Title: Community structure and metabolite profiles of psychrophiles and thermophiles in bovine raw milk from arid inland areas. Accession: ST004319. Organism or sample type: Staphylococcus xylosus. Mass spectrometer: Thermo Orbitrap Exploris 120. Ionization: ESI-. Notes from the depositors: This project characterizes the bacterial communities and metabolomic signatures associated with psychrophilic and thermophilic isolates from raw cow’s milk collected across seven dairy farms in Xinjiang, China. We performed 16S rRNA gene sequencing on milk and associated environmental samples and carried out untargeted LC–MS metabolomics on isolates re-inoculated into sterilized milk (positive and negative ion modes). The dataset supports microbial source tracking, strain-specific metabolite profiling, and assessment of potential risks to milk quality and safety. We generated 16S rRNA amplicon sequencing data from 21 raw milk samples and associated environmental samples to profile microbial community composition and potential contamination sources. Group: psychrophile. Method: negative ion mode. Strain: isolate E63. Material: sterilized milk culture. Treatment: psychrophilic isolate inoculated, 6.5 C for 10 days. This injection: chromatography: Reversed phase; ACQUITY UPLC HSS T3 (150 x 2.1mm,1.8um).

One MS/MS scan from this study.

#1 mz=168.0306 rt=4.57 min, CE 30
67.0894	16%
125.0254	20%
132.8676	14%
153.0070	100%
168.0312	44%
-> Composition C7H6NO4-; not identified further.
Assigned peaks: 125.0254 C6H5O3- (loss of HNCO); 168.0312 C7H6NO4- precursor
